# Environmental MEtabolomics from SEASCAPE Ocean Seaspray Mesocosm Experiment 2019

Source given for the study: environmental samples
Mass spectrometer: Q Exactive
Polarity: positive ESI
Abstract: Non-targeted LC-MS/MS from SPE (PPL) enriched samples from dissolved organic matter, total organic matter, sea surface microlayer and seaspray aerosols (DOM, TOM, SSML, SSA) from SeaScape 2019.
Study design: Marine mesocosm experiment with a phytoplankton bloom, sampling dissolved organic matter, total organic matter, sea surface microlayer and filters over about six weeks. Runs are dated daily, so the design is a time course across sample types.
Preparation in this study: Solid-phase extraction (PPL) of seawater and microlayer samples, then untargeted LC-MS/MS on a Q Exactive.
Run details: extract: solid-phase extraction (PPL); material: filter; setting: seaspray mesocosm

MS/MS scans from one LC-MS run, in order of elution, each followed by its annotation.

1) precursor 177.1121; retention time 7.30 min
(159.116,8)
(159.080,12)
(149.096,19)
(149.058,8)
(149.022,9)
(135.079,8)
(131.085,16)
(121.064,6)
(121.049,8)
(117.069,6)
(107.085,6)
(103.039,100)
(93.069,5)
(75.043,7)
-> C8H17O4+; most likely C8H16O4 as [M+H]+. No structure assigned. Estimated probability 0.99.
Peak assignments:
  75.043 C3H7O2+ (loss of C5H10O2)
  93.069 C7H9+ (loss of CH8O4)
  103.039 C4H7O3+ (loss of C4H10O)
  121.049 C4H9O4+ (loss of C4H8)
Candidates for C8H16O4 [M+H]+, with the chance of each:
  (2-butoxyethoxy)acetic acid, CCCCOCCOCC(=O)O: 19%
  2-butoxyethyl 2-hydroxyacetate, CCCCOCCOC(=O)CO: 3%
  not listed: 78%

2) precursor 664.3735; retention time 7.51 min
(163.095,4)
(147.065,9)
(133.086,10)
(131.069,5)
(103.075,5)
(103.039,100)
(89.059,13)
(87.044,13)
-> C28H58NO16+; most likely C28H54O16 as [M+NH4]+. No structure assigned. Class: Carboxylic acids and derivatives. Estimated probability 0.97.
Peak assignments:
  87.044 C4H7O2+
  89.059 C4H9O2+
  103.039 C4H7O3+
  103.075 C5H11O2+
  131.069 C6H11O3+
  133.086 C6H13O3+
  147.065 C6H11O4+
  163.095 C7H15O4+
Candidates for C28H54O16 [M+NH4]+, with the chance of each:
  COC(=O)CCOCCOCCOCCOCCOCCOCCOCCOCCOCCOCCOCCOCC(=O)O: 23%
  CC(=O)OCCOCCOCCOCCOCCOCCOCCOCCOCCOCCOCCOCCOCC(=O)O: 11%
  COC(=O)COCCOCCOCCOCCOCCOCCOCCOCCOCCOCCOCCOCC(=O)OC: 9%
  COC(=O)CCOCCOCCOCCOCCOCCOCCOCCOCCOCCOCCOCCOC(=O)OC (in silico): 3%
  not listed: 54%

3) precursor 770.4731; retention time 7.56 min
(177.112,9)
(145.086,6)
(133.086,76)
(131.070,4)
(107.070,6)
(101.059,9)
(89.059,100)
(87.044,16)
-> C33H72NO18+; most likely C33H68O18 as [M+NH4]+. No structure assigned. Estimated probability 0.90.
Peak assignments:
  87.044 C4H7O2+
  89.059 C4H9O2+
  101.059 C5H9O2+
  107.070 C4H11O3+
  131.070 C6H11O3+
  133.086 C6H13O3+
  145.086 C7H13O3+
  177.112 C8H17O4+
Candidates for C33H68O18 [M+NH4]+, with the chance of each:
  OCCOCCOCCOCCOCCOCC(COCCOCCOCCOCCOCCO)OCCOCCOCCOCCOCCO: 13%
  not listed: 87%

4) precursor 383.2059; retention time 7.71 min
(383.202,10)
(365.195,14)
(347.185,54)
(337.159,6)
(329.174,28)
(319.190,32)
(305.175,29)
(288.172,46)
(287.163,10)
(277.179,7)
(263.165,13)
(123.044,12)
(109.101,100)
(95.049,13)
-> The ion is C20H31O7+. Estimated probability 0.94.
Peak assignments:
  95.049 C6H7O+
  109.101 C8H13+
  123.044 C7H7O2+
  277.179 C17H25O3+ (loss of C3H6O4)
  287.163 C18H23O3+ (loss of C2H8O4)
  288.172 C18H24O3+•
  305.175 C18H25O4+ (loss of C2H6O3)
  319.190 C19H27O4+ (loss of CH2O2 + H2O)
  329.174 C20H25O4+ (loss of 3 H2O)
  347.185 C20H27O5+ (loss of 2 H2O)
  365.195 C20H29O6+ (loss of H2O)
  383.202 C20H31O7+ precursor

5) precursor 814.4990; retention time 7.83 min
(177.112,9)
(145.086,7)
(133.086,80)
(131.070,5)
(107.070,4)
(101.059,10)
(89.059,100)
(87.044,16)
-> C35H76NO19+; most likely C35H72O19 as [M+NH4]+. No structure assigned. Estimated probability 0.90.
Peak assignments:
  87.044 C4H7O2+
  89.059 C4H9O2+
  101.059 C5H9O2+
  107.070 C4H11O3+
  131.070 C6H11O3+
  133.086 C6H13O3+
  145.086 C7H13O3+
  177.112 C8H17O4+
Candidates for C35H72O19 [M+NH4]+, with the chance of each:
  OCCOCCOCCOCCOCCOCCOCCOCCOCCOCCOCCOCCOCCOCCOCCOCCOCC(O)CO (in silico): 8%
  OCCOCCOCCOCCOCC(COCCOCCOCCO)(COCCOCCOCCOCCO)COCCOCCOCCOCCO: 5%
  not listed: 87%

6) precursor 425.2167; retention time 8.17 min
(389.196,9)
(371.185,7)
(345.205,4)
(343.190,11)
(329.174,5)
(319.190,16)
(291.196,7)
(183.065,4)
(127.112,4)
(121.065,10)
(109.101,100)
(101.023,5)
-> The ion is C22H33O8+. Estimated probability 0.98.
Peak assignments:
  101.023 C4H5O3+
  109.101 C8H13+
  121.065 C8H9O+
  127.112 C8H15O+
  183.065 C9H11O4+
  291.196 C18H27O3+ (loss of C4H6O5)
  319.190 C19H27O4+ (loss of C3H6O4)
  329.174 C20H25O4+ (loss of C2H8O4)
  343.190 C21H27O4+ (loss of CH6O4)
  345.205 C21H29O4+ (loss of CH4O4)
  371.185 C22H27O5+ (loss of 3 H2O)
  389.196 C22H29O6+ (loss of 2 H2O)

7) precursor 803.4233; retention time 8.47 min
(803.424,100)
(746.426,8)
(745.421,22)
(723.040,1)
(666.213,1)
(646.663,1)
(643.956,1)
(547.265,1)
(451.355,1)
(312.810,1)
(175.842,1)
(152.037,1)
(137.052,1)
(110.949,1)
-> Unassigned.

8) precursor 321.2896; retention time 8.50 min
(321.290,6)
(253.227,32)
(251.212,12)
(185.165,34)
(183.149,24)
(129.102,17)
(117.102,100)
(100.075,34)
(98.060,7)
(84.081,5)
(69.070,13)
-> Ion formula probably C20H37N2O+. Estimated probability 0.84.
Peak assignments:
  69.070 C5H9+
  84.081 C5H10N+
  98.060 C5H8NO+
  100.075 C5H10NO+
  117.102 C5H13N2O+
  129.102 C6H13N2O+ (loss of C14H24)
  183.149 C10H19N2O+ (loss of C10H18)
  185.165 C10H21N2O+ (loss of C10H16)
  251.212 C15H27N2O+ (loss of C5H10)
  253.227 C15H29N2O+ (loss of C5H8)
  321.290 C20H37N2O+ precursor

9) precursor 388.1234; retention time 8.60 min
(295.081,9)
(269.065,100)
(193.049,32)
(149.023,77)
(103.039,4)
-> C16H22NO10+; most likely C16H18O10 as [M+NH4]+. No structure assigned. Estimated probability 0.97.
Peak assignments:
  103.039 C4H7O3+
  149.023 C8H5O3+
  193.049 C10H9O4+ (loss of C6H13NO6)
  269.065 C12H13O7+ (loss of C4H9NO3)
  295.081 C14H15O7+ (loss of C2H7NO3)

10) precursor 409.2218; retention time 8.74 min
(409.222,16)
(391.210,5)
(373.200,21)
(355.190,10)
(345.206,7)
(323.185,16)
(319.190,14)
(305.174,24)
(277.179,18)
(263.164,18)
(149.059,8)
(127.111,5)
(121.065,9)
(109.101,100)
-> The ion is C22H33O7+. Estimated probability 0.97.
Peak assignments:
  109.101 C8H13+
  121.065 C8H9O+
  127.111 C8H15O+
  149.059 C9H9O2+
  263.164 C16H23O3+ (loss of C6H10O4)
  277.179 C17H25O3+ (loss of C5H8O4)
  305.174 C18H25O4+ (loss of C4H8O3)
  319.190 C19H27O4+ (loss of C3H6O3)
  323.185 C18H27O5+ (loss of C4H6O2)
  345.206 C21H29O4+ (loss of CH2O2 + H2O)
  355.190 C22H27O4+ (loss of 3 H2O)
  373.200 C22H29O5+ (loss of 2 H2O)
  391.210 C22H31O6+ (loss of H2O)
  409.222 C22H33O7+ precursor

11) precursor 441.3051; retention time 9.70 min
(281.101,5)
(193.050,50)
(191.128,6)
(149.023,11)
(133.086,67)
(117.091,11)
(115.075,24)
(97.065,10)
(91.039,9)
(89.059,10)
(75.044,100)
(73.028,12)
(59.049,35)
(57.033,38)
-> C21H45O9+; most likely C21H44O9 as [M+H]+. No structure assigned. Estimated probability 0.96.
Peak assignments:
  57.033 C3H5O+
  59.049 C3H7O+
  73.028 C3H5O2+
  75.044 C3H7O2+
  89.059 C4H9O2+
  91.039 C3H7O3+
  97.065 C6H9O+
  115.075 C6H11O2+
  117.091 C6H13O2+
  133.086 C6H13O3+
  149.023 C8H5O3+
  191.128 C9H19O4+
Candidates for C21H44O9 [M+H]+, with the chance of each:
  CC(O)COC(C)COCC(COCC(C)OCC(C)O)OCC(C)OCC(C)O: 13%
  CC(CO)OCC(C)OCC(C)OCC(C)OCC(C)OCC(C)OCC(O)CO: 12%
  CC(O)COC(CO)COC(C)COC(C)COC(C)COC(C)COC(C)CO (in silico): 5%
  CC(O)COC(C)COC(C)COC(C)COC(C)COC(C)COCC(O)CO: 4%
  not listed: 66%

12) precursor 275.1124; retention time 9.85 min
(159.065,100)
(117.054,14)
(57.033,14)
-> Ion formula probably C12H19O7+. May be an in-source fragment. Estimated probability 0.87.
Peak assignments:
  57.033 C3H5O+
  117.054 C5H9O3+ (loss of C7H10O4)
  159.065 C7H11O4+ (loss of C5H8O3)

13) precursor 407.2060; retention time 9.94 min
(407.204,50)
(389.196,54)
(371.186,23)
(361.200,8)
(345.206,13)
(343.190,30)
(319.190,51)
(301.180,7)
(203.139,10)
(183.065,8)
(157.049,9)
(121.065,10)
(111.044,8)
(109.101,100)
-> C22H31O7+; most likely C22H30O7 as [M+H]+. No structure assigned. Estimated probability 0.91.
Peak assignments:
  109.101 C8H13+
  111.044 C6H7O2+
  121.065 C8H9O+
  157.049 C7H9O4+
  183.065 C9H11O4+
  301.180 C19H25O3+ (loss of C3H6O4)
  319.190 C19H27O4+ (loss of C3H4O3)
  343.190 C21H27O4+ (loss of CH2O2 + H2O)
  345.206 C21H29O4+ (loss of CH2O3)
  361.200 C21H29O5+ (loss of CH2O2)
  389.196 C22H29O6+ (loss of H2O)
  407.204 C22H31O7+ precursor

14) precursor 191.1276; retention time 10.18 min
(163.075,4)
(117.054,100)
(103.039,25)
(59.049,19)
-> C9H19O4+; most likely C9H18O4 as [M+H]+. No structure assigned. Estimated probability 0.94.
Peak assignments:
  59.049 C3H7O+ (loss of C6H12O3)
  103.039 C4H7O3+ (loss of C5H12O)
  117.054 C5H9O3+ (loss of C4H10O)

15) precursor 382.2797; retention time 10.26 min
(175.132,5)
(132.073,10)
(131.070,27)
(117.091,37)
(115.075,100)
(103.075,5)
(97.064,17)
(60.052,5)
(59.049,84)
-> C18H40NO7+; most likely C18H36O7 as [M+NH4]+. No structure assigned. Class: Organooxygen compounds. Estimated probability 0.96.
Peak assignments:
  59.049 C3H7O+
  97.064 C6H9O+
  103.075 C5H11O2+
  115.075 C6H11O2+
  117.091 C6H13O2+
  131.070 C6H11O3+
  175.132 C9H19O3+

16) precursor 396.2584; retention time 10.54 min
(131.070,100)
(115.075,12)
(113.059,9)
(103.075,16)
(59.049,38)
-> C18H38NO8+; most likely C18H34O8 as [M+NH4]+. No structure assigned. Estimated probability 0.92.
Peak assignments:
  59.049 C3H7O+
  103.075 C5H11O2+
  113.059 C6H9O2+
  115.075 C6H11O2+
  131.070 C6H11O3+

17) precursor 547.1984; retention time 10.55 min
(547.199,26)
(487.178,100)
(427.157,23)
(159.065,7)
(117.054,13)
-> C22H36NaO14+; most likely C22H36O14 as [M+Na]+. No structure assigned. Class: Glycerolipids. Estimated probability 0.95.
Peak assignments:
  117.054 C5H9O3+
  159.065 C7H11O4+
  427.157 C18H28NaO10+ (loss of C4H8O4)
  487.178 C20H32NaO12+ (loss of C2H4O2)
  547.199 C22H36NaO14+ precursor

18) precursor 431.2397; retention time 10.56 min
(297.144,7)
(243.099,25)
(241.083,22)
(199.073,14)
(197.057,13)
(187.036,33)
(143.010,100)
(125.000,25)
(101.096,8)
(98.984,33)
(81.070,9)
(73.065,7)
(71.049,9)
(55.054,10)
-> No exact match. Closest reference: a known compound, CCCCOCCOP(=O)(OCCOCCCC)OCCOCCC(C)O ([M+H]+ 415.2455), shifted by +15.9949 (+O). So [M+H]+ of C18H39O9P. Treat the relationship as a lead only.
Peak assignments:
  55.054 C4H7+
  71.049 C4H7O+
  73.065 C4H9O+
  81.070 C6H9+
  98.984 H4O4P+
  101.096 C6H13O+
  125.000 C2H6O4P+
  143.010 C2H8O5P+
  187.036 C4H12O6P+
  197.057 C6H14O5P+
  199.073 C6H16O5P+
  241.083 C8H18O6P+ (loss of C10H22O3)
  243.099 C8H20O6P+ (loss of C10H20O3)

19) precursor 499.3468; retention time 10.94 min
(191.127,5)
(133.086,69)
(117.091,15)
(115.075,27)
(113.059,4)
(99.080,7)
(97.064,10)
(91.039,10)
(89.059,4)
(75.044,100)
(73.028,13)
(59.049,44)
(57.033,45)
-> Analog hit: PPG (8) | CC(O)COC(C)COC(C)COC(C)COC(C)COC(C)COC(C)COC(C)CO | [M+H]+ | delta +15.9949 | +O. So [M+H]+ of C24H50O10. The link is tentative.
Peak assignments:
  57.033 C3H5O+
  59.049 C3H7O+
  73.028 C3H5O2+
  75.044 C3H7O2+
  99.080 C6H11O+
  115.075 C6H11O2+
  117.091 C6H13O2+
  133.086 C6H13O3+
  191.127 C9H19O4+

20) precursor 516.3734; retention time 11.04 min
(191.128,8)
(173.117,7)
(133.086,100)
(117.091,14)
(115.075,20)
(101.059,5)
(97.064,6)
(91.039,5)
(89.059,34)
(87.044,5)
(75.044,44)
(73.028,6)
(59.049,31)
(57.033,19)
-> C24H54NO10+; most likely C24H50O10 as [M+NH4]+. No structure assigned. Class: Organooxygen compounds. Estimated probability 0.91.
Peak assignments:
  57.033 C3H5O+
  59.049 C3H7O+
  73.028 C3H5O2+
  75.044 C3H7O2+
  87.044 C4H7O2+
  89.059 C4H9O2+
  91.039 C3H7O3+
  97.064 C6H9O+
  101.059 C5H9O2+
  115.075 C6H11O2+
  117.091 C6H13O2+
  133.086 C6H13O3+
  173.117 C9H17O3+
  191.128 C9H19O4+

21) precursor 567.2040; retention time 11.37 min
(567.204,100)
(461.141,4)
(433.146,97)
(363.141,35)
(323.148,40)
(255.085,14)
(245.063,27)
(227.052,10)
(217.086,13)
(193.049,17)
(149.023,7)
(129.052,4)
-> C25H36NaO13+; most likely C25H36O13 as [M+Na]+. No structure assigned. Estimated probability 0.96.
Peak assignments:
  129.052 C4H10NaO3+
  149.023 C8H5O3+
  193.049 C10H9O4+
  217.086 C13H13O3+
  227.052 C8H12NaO6+
  245.063 C8H14NaO7+
  255.085 C12H15O6+
  323.148 C17H23O6+
  363.141 C17H24NaO7+
  433.146 C20H26NaO9+ (loss of C5H10O4)
  461.141 C21H26NaO10+ (loss of C4H10O3)
  567.204 C25H36NaO13+ precursor

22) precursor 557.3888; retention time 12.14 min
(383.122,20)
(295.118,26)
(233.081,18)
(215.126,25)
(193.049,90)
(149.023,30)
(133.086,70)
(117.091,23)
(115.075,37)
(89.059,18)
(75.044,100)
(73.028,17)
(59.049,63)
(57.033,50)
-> C27H57O11+; most likely C27H56O11 as [M+H]+. No structure assigned. Estimated probability 0.96.
Peak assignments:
  57.033 C3H5O+
  59.049 C3H7O+
  73.028 C3H5O2+
  75.044 C3H7O2+
  89.059 C4H9O2+
  115.075 C6H11O2+
  117.091 C6H13O2+
  133.086 C6H13O3+
  149.023 C8H5O3+
  193.049 C10H9O4+
  233.081 C13H13O4+

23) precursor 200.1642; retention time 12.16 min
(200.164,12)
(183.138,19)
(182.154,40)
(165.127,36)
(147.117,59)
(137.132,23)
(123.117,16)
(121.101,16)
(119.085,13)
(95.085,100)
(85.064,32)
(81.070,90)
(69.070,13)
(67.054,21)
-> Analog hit: a known compound | CCCC(C)CC(CN)CC(=O)O | [M+H]+ | delta +12.0000 | +C. That gives C11H21NO2 ([M+H]+). Treat the relationship as a lead only.
Peak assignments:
  67.054 C5H7+ (loss of C6H15NO2)
  69.070 C5H9+ (loss of C6H13NO2)
  81.070 C6H9+ (loss of C5H13NO2)
  85.064 C5H9O+ (loss of C6H13NO)
  95.085 C7H11+ (loss of C4H11NO2)
  119.085 C9H11+ (loss of C2H11NO2)
  121.101 C9H13+ (loss of C2H9NO2)
  123.117 C9H15+ (loss of C2H7NO2)
  137.132 C10H17+ (loss of CH5NO2)
  147.117 C11H15+ (loss of 2 H2O + NH3)
  165.127 C11H17O+ (loss of H2O + NH3)
  182.154 C11H20NO+ (loss of H2O)
  183.138 C11H19O2+ (loss of NH3)
  200.164 C11H22NO2+ precursor

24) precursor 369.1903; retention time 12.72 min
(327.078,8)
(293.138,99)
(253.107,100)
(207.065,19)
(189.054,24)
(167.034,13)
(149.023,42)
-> Ion formula probably C19H29O7+. Estimated probability 0.84.
Peak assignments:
  149.023 C8H5O3+
  167.034 C8H7O4+
  189.054 C11H9O3+ (loss of C8H20O4)
  207.065 C11H11O4+ (loss of C8H18O3)
  253.107 C13H17O5+ (loss of C6H12O2)
  293.138 C16H21O5+ (loss of C3H8O2)

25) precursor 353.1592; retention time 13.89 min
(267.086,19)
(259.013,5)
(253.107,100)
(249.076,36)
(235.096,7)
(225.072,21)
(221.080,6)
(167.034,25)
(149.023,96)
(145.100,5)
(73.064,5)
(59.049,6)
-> C18H25O7+; most likely C18H24O7 as [M+H]+. No structure assigned. Estimated probability 0.92.
Peak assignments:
  59.049 C3H7O+
  73.064 C4H9O+
  145.100 C11H13+
  149.023 C8H5O3+
  167.034 C8H7O4+ (loss of C10H18O3)
  221.080 C12H13O4+ (loss of C6H12O3)
  235.096 C13H15O4+ (loss of C5H10O3)
  249.076 C13H13O5+ (loss of C5H12O2)
  253.107 C13H17O5+ (loss of C5H8O2)
  267.086 C13H15O6+ (loss of C5H10O)

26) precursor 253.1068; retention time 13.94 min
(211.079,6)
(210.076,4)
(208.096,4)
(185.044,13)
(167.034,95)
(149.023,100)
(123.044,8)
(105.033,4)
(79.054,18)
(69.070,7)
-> C13H17O5+; most likely C13H16O5 as [M+H]+. No structure assigned. Class: Benzene and substituted derivatives. Estimated probability 0.99.
Peak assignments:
  69.070 C5H9+ (loss of C8H8O5)
  79.054 C6H7+ (loss of C7H10O5)
  105.033 C7H5O+ (loss of C6H12O4)
  123.044 C7H7O2+ (loss of C6H10O3)
  149.023 C8H5O3+ (loss of C5H12O2)
  167.034 C8H7O4+ (loss of C5H10O)
  185.044 C8H9O5+ (loss of C5H8)
Candidates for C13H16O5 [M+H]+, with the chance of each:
  4-(5-hydroxypentoxycarbonyl)benzoic acid, O=C(O)c1ccc(C(=O)OCCCCCO)cc1: 19%
  not listed: 81%

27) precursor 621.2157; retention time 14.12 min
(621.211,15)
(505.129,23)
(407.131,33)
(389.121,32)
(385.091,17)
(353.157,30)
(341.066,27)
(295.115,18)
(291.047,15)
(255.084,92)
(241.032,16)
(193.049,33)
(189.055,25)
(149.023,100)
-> C28H38NaO14+; most likely C28H38O14 as [M+Na]+. No structure assigned. Class: Carboxylic acids and derivatives. Estimated probability 0.91.
Peak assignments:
  149.023 C8H5O3+
  189.055 C11H9O3+
  193.049 C10H9O4+
  241.032 C8H10NaO7+
  255.084 C10H16NaO6+
  291.047 C12H12NaO7+
  295.115 C13H20NaO6+
  341.066 C18H13O7+
  353.157 C16H26NaO7+
  389.121 C18H22NaO8+
  407.131 C18H24NaO9+
  621.211 C28H38NaO14+ precursor

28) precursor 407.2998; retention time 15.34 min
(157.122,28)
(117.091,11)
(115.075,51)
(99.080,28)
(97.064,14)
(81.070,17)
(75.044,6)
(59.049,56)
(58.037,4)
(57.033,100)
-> The ion is C21H43O7+. Class: Organooxygen compounds. Estimated probability 0.99.
Peak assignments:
  57.033 C3H5O+
  59.049 C3H7O+
  75.044 C3H7O2+
  81.070 C6H9+
  97.064 C6H9O+
  99.080 C6H11O+
  115.075 C6H11O2+
  117.091 C6H13O2+
  157.122 C9H17O2+

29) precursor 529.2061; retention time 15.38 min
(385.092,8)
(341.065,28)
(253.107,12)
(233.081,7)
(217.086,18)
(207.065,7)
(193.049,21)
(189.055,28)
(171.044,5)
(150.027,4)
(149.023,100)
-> Ion formula probably C28H33O10+. Estimated probability 0.75.
Peak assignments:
  149.023 C8H5O3+
  171.044 C11H7O2+
  189.055 C11H9O3+
  193.049 C10H9O4+
  207.065 C11H11O4+
  217.086 C13H13O3+
  233.081 C13H13O4+
  253.107 C13H17O5+
  341.065 C18H13O7+ (loss of C10H20O3)
  385.092 C20H17O8+ (loss of C8H16O2)

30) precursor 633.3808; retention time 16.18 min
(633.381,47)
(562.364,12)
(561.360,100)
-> C30H58NaO12+; most likely C30H58O12 as [M+Na]+. No structure assigned. Another ion of the same compound would help confirm this. Estimated probability 0.91.
Peak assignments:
  561.360 C27H54NaO10+ (loss of C3H4O2)
  633.381 C30H58NaO12+ precursor

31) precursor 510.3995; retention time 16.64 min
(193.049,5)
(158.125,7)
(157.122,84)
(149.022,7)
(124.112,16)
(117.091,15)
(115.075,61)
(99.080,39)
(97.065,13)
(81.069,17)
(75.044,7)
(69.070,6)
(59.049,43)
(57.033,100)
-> Ion formula probably C26H56NO8+. Class: Organooxygen compounds. Estimated probability 0.74.
Peak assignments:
  57.033 C3H5O+
  59.049 C3H7O+
  69.070 C5H9+
  75.044 C3H7O2+
  81.069 C6H9+
  97.065 C6H9O+
  99.080 C6H11O+
  115.075 C6H11O2+
  117.091 C6H13O2+
  149.022 C8H5O3+
  157.122 C9H17O2+

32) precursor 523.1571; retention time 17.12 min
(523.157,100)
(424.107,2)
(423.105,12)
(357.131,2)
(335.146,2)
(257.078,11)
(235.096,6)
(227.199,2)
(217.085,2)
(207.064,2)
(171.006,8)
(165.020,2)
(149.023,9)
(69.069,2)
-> C26H28NaO10+; most likely C26H28O10 as [M+Na]+. No structure assigned. Estimated probability 0.95.
Peak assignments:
  69.069 C5H9+
  149.023 C8H5O3+
  207.064 C11H11O4+
  217.085 C13H13O3+
  235.096 C13H15O4+
  257.078 C13H14NaO4+
  423.105 C21H20NaO8+ (loss of C5H8O2)
  523.157 C26H28NaO10+ precursor

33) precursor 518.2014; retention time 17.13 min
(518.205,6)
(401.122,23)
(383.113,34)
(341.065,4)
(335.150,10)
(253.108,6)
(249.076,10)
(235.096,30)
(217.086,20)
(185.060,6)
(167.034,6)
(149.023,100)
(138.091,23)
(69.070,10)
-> The ion is C26H32NO10+. Class: Benzene and substituted derivatives. Estimated probability 0.96.
Peak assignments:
  69.070 C5H9+
  149.023 C8H5O3+
  167.034 C8H7O4+
  185.060 C12H9O2+
  217.086 C13H13O3+
  235.096 C13H15O4+
  249.076 C13H13O5+
  341.065 C18H13O7+ (loss of C8H19NO3)
  401.122 C21H21O8+ (loss of C5H11NO2)
  518.205 C26H32NO10+ precursor
